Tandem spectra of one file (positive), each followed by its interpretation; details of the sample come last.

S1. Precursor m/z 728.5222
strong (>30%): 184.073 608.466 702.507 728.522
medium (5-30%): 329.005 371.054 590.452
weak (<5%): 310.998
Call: Fragments are those of a phosphatidylcholine. Mass fits PC 32:3, C40H74NO8P, as [M+H]+. RT 5.2 min.
Annotated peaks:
184.073 C5H15NO4P+
590.452 C32H65NO6P+
702.507 C38H73NO8P+
728.522 precursor

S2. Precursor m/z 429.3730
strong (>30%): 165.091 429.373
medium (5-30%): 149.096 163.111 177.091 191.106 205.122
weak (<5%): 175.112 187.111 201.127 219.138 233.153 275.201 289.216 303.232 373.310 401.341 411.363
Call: Composition C29H49O2+; not identified further. Likely class: Prenol lipids. RT 5.4 min.
Annotated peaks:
149.096 C10H13O+
163.111 C11H15O+
165.091 C10H13O2+
175.112 C12H15O+
177.091 C11H13O2+
187.111 C13H15O+
191.106 C12H15O2+
201.127 C14H17O+
205.122 C13H17O2+
219.138 C14H19O2+
233.153 C15H21O2+
275.201 C18H27O2+
289.216 C19H29O2+
303.232 C20H31O2+
373.310 C25H41O2+
401.341 C27H45O2+
411.363 C29H47O+
429.373 precursor

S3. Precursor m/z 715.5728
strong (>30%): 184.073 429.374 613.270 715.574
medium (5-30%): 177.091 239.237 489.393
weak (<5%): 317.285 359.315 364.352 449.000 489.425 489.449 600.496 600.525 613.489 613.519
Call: sphingomyelin; SM 35:2;O2; C40H79N2O6P; [M+H]+. RT 5.7 min.
Annotated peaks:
177.091 C11H13O2+
184.073 C5H15NO4P+
239.237 C16H31O+
715.574 precursor

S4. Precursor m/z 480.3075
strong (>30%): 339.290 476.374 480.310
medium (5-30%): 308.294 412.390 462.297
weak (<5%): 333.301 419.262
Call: [M+H]+ of LPE 18:1, C23H46NO7P (rule-based lipid annotation). RT 1.8 min.
Annotated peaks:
308.294 C20H38NO+
339.290 C21H39O3+
462.297 C23H45NO6P+
480.310 precursor

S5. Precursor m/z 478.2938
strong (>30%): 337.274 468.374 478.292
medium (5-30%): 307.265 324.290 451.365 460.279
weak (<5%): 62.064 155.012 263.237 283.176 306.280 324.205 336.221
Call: Level 3: LPE 18:2 | C23H44NO7P | [M+H]+. RT 1.5 min.
Annotated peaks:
263.237 C18H31O+
306.280 C20H36NO+
307.265 C20H35O2+
324.290 C20H38NO2+
337.274 C21H37O3+
478.292 precursor

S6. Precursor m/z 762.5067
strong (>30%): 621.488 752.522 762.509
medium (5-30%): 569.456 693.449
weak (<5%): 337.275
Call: Level 3: PE 38:7 | C43H72NO8P | [M+H]+. RT 5.6 min.
Annotated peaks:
337.275 C21H37O3+
621.488 C41H65O4+
693.449 C39H66O8P+
762.509 precursor

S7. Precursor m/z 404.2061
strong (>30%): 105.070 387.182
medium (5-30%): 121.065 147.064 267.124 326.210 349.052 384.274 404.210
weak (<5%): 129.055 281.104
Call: Ion C22H30NO6+, likely [M+NH4]+ of C22H26O6; structure open. RT 0.6 min.
Ranked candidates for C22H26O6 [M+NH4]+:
Cc1ccc(C2OC3COC(c4ccc(C)cc4)OC3C(C(O)CO)O2)cc1, p=47%
Cc1cccc(C2OC3COC(c4cccc(C)c4)OC3C(C(O)CO)O2)c1, p=6%
Cc1ccccc1C1OC2COC(c3ccccc3C)OC2C(C(O)CO)O1, p=5%
Cc1ccc(C2OCC(C3OC(c4ccc(C)cc4)OC3C(O)CO)O2)cc1, p=4%
none of these, p=38%
Annotated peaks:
105.070 C8H9+
121.065 C8H9O+
129.055 C6H9O3+
267.124 C14H19O5+
387.182 C22H27O6+
404.210 precursor

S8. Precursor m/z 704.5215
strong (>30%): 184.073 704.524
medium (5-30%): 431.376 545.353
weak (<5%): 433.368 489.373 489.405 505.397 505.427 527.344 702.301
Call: [M+H]+ of PC 30:1, C38H74NO8P (rule-based lipid annotation). RT 5.5 min.
Annotated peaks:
184.073 C5H15NO4P+
433.368 C28H49O3+
489.373 C27H54O5P+
489.405 C28H58O4P+
505.427 C32H57O4+
704.524 precursor

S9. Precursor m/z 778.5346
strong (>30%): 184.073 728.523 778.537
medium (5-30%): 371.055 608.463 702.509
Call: Lipid: PC 36:6 (C44H76NO8P, [M+H]+). RT 5.2 min.
Annotated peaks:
184.073 C5H15NO4P+
608.463 C32H67NO7P+
702.509 C38H73NO8P+
728.523 C40H75NO8P+
778.537 precursor

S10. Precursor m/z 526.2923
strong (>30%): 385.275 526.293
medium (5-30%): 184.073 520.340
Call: Composition C27H45NO7P+; not identified further. Likely class: Glycerophospholipids. RT 1.2 min.
Annotated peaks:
184.073 C5H15NO4P+
385.275 C25H37O3+
526.293 precursor

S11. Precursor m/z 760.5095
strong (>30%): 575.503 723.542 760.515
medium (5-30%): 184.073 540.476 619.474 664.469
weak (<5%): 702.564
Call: Level 3: PS 34:2 | C40H74NO10P | [M+H]+. RT 5.3 min.
Annotated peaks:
575.503 C37H67O4+
664.469 C38H67NO6P+
760.515 precursor

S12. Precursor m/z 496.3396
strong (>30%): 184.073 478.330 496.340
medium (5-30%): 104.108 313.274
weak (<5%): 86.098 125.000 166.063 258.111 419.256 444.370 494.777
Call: Lipid: LPC 16:0 (C24H50NO7P, [M+H]+). The spectrum gives chain length, not branching or attachment site. RT 1.7 min.
Annotated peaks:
184.073 C5H15NO4P+
258.111 C8H21NO6P+
313.274 C19H37O3+
419.256 C21H40O6P+
478.330 C24H49NO6P+
496.340 precursor

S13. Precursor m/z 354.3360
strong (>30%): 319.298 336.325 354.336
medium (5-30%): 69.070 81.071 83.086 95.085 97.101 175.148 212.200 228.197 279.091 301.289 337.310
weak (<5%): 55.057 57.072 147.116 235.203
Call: Composition C22H44NO2+; not identified further. RT 2.6 min.
Annotated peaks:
69.070 C5H9+
83.086 C6H11+
95.085 C7H11+
97.101 C7H13+
147.116 C11H15+
175.148 C13H19+
212.200 C13H26NO+
228.197 C13H26NO2+
301.289 C22H37+
319.298 C22H39O+
336.325 C22H42NO+
337.310 C22H41O2+
354.336 precursor

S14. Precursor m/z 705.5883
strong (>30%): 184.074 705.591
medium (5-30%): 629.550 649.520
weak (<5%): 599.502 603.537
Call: sphingomyelin; SM 34:0;O2; C39H81N2O6P; [M+H]+. RT 6.1 min.
Annotated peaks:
184.074 C5H15NO4P+
705.591 precursor

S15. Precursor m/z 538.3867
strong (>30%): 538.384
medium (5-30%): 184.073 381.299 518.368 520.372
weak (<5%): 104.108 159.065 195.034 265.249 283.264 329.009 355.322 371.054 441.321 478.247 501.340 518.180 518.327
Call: Fragments are those of a lysophosphatidylcholine. Mass fits LPC 19:0, C27H56NO7P, as [M+H]+. RT 2.9 min.
Annotated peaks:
159.065 C7H11O4+
184.073 C5H15NO4P+
283.264 C18H35O2+
355.322 C22H43O3+
538.384 precursor

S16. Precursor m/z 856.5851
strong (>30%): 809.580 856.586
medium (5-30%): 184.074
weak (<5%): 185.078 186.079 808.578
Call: phosphatidylcholine; PC 42:9; C50H82NO8P; [M+H]+. RT 5.9 min.
Annotated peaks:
184.074 C5H15NO4P+
856.586 precursor

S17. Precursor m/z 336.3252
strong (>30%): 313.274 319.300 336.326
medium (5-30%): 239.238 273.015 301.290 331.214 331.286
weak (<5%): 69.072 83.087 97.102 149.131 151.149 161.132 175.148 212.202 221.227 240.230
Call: Composition C22H42NO+; not identified further. RT 2.6 min.
Annotated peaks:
97.102 C7H13+
151.149 C11H19+
161.132 C12H17+
175.148 C13H19+
212.202 C13H26NO+
221.227 C16H29+
239.238 C16H31O+
301.290 C22H37+
319.300 C22H39O+
336.326 precursor

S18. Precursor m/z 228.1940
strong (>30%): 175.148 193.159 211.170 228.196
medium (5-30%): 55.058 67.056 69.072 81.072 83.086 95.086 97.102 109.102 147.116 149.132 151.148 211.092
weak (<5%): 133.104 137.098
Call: Composition C13H26NO2+; not identified further. Likely class: Fatty Acyls. RT 0.6 min.
Annotated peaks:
83.086 C6H11+
95.086 C7H11+
109.102 C8H13+
147.116 C11H15+
149.132 C11H17+
151.148 C11H19+
175.148 C13H19+
193.159 C13H21O+
211.170 C13H23O2+
228.196 precursor

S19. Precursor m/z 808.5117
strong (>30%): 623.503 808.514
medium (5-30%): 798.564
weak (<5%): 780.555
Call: [M+H]+ of PS 38:6, C44H74NO10P (rule-based lipid annotation). RT 5.2 min.

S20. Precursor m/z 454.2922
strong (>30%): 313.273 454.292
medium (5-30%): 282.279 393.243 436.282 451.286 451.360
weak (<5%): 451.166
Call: Fragments are those of a lysophosphatidylethanolamine. Mass fits LPE 16:0, C21H44NO7P, as [M+H]+. RT 1.8 min.
Annotated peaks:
282.279 C18H36NO+
313.273 C19H37O3+
436.282 C21H43NO6P+
454.292 precursor

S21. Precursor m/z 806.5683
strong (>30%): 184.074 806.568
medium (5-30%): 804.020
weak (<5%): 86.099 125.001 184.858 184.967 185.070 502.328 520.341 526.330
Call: Fragments are those of a phosphatidylcholine. Mass fits PC 38:6, C46H80NO8P, as [M+H]+. RT 5.9 min.
Annotated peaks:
184.074 C5H15NO4P+
520.341 C26H51NO7P+
526.330 C28H49NO6P+
806.568 precursor

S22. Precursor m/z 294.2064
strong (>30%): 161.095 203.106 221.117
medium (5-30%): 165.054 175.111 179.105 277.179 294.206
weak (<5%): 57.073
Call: Composition C17H28NO3+; not identified further. Likely class: Benzene and substituted derivatives. RT 0.9 min.
Annotated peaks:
161.095 C11H13O+
165.054 C9H9O3+
175.111 C12H15O+
221.117 C13H17O3+
277.179 C17H25O3+
294.206 precursor

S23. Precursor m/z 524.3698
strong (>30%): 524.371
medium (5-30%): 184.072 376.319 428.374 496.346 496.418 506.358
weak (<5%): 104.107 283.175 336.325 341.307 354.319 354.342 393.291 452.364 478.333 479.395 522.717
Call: Fragments are those of a lysophosphatidylcholine. Mass fits LPC 18:0, C26H54NO7P, as [M+H]+. RT 2.7 min.
Annotated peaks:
104.107 C5H14NO+
184.072 C9H12O4+•
336.325 C22H42NO+
341.307 C21H41O3+
428.374 C25H50NO4+
506.358 C26H53NO6P+
524.371 precursor

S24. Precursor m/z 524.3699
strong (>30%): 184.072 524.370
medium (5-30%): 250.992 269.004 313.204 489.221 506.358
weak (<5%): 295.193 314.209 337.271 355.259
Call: Level 3: LPC 18:0 | C26H54NO7P | [M+H]+. The spectrum gives chain length, not branching or attachment site. RT 2.3 min.
Annotated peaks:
184.072 C9H12O4+•
524.370 precursor

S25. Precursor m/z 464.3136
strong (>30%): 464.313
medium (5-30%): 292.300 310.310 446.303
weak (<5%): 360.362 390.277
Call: Lipid LPE O-18:2 (C23H46NO6P, [M+H]+); chains and positions are not fixed. RT 2.2 min.
Annotated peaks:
292.300 C20H38N+
310.310 C20H40NO+
390.277 C20H41NO4P+
446.303 C23H45NO5P+
464.313 precursor

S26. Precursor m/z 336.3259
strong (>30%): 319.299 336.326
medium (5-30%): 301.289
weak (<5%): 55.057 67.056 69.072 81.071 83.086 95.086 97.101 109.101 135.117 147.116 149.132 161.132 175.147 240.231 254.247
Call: Composition C22H42NO+; not identified further. RT 3.9 min.
Annotated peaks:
81.071 C6H9+
83.086 C6H11+
95.086 C7H11+
97.101 C7H13+
109.101 C8H13+
149.132 C11H17+
301.289 C22H37+
319.299 C22H39O+
336.326 precursor

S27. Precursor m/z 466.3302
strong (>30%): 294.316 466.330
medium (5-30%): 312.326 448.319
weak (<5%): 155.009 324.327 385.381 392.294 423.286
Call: Ion C23H49NO6P+, likely [M+H]+ of C23H48NO6P; structure open. Likely class: Glycerophospholipids. RT 2.9 min.
Annotated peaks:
294.316 C20H40N+
312.326 C20H42NO+
324.327 C21H42NO+
392.294 C20H43NO4P+
448.319 C23H47NO5P+
466.330 precursor

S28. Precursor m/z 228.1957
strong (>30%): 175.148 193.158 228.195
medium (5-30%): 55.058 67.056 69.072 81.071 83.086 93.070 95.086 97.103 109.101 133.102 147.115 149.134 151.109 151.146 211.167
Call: Composition C13H26NO2+; not identified further. Likely class: Fatty Acyls. RT 3.3 min.
Annotated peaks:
81.071 C6H9+
83.086 C6H11+
93.070 C7H9+
95.086 C7H11+
109.101 C8H13+
133.102 C10H13+
175.148 C13H19+
193.158 C13H21O+
228.195 precursor

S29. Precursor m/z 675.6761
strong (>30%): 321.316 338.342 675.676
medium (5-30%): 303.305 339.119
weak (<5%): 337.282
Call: Composition C44H87N2O2+; not identified further. RT 4.5 min.
Annotated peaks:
303.305 C22H39+
321.316 C22H41O+
338.342 C22H44NO+
675.676 precursor

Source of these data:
Source: Rattus norvegicus
Study design: Rats received bilateral rotator cuff tears of the supraspinatus muscle. Muscle lipidomes were profiled at 0, 10, 30 and 60 days after surgery to follow changes over time.
Preparation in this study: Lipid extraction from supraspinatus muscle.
Time: 0 days after surgery
Setting: right shoulder
Material: supraspinatus muscle
Health: rotator cuff tear
Title: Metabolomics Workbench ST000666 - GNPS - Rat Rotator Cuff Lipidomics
Keywords: Metabolomics Workbench, ST000666, MS analysis
